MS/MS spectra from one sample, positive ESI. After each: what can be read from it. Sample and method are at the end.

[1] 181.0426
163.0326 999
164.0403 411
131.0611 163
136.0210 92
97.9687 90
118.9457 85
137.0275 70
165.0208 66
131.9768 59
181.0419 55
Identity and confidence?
C8H9N2OS+; most likely C8H8N2OS as [M+H]+. No structure assigned. Estimated probability 0.95. Retention time: 2.5 min.
Assigned peaks: 97.9687: C3NOS+ (C5H9N lost); 136.0210: C7H6NS+ (CH3NO lost); 163.0326: C8H7N2S+ (H2O lost); 164.0403: C8H8N2S+•; 181.0419: C8H9N2OS+ precursor
Candidates for C8H8N2OS [M+H]+, with the chance of each: N-(3-methyl-1,3-benzothiazol-2-ylidene)hydroxylamine, Cn1c(=NO)sc2ccccc21: 0.04; N-(2H-1,4-benzothiazin-3-yl)hydroxylamine, ONC1=Nc2ccccc2SC1: 0.03; Cc1cccc2sc(NO)nc12 (in silico): 0.03; other: 0.90

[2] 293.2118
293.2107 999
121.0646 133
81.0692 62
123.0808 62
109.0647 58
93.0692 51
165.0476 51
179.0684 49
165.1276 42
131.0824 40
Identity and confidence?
The ion is C18H29O3+. Estimated probability 0.91. Retention time: 6.1 min.
Assigned peaks: 81.0692: C6H9+; 93.0692: C7H9+; 109.0647: C7H9O+; 121.0646: C8H9O+; 123.0808: C8H11O+; 165.1276: C11H17O+; 293.2107: C18H29O3+ precursor

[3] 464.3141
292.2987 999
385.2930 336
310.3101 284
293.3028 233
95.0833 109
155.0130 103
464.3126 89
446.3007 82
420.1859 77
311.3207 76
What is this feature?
C23H47NO6P+; most likely C23H46NO6P as [M+H]+. No structure assigned. Class: Glycerophospholipids. Estimated probability 0.93. Retention time: 6.8 min.
Assigned peaks: 292.2987: C20H38N+; 310.3101: C20H40NO+; 446.3007: C23H45NO5P+ (H2O lost); 464.3126: C23H47NO6P+ precursor
Candidates for C23H46NO6P [M+H]+, with the chance of each: CCCCCC=CCC=CCCCCCCCCNCCOP(=O)(O)OCC(O)CO (in silico): 0.14; other: 0.86

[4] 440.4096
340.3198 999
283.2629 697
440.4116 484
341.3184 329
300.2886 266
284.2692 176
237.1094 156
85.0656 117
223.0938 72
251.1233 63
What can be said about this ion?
C27H54NO3+; most likely C27H53NO3 as [M+H]+. No structure assigned. Estimated probability 0.91. Retention time: 7.3 min.
Assigned peaks: 283.2629: C18H35O2+; 300.2886: C18H38NO2+; 340.3198: C21H42NO2+; 341.3184: C25H41+ (C2H13NO3 lost); 440.4116: C27H54NO3+ precursor
Candidates for C27H53NO3 [M+H]+, with the chance of each: CCCCCCCCCCCCCCCC(=O)OCCN1C(C)(C)CC(O)CC1(C)C (in silico): 0.20; other: 0.80

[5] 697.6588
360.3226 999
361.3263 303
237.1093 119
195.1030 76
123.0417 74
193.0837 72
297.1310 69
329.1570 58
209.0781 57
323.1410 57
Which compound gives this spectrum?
The ion is C44H86N2NaO2+. Another ion of the same compound would help confirm this. Estimated probability 0.97. Retention time: 9.2 min.
Assigned peaks: 123.0417: C5H8NaO2+; 360.3226: C22H43NNaO+

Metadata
Organism or sample type: Ceratotherium simum simum
MS platform: maXis
Preparation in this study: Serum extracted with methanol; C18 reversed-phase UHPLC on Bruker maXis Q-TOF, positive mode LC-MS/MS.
Extract: methanol
Treatment: digested
Material: serum
Title: SD Zoo - Rhino serum - 2020
Keywords: Rhino, serum metabolome
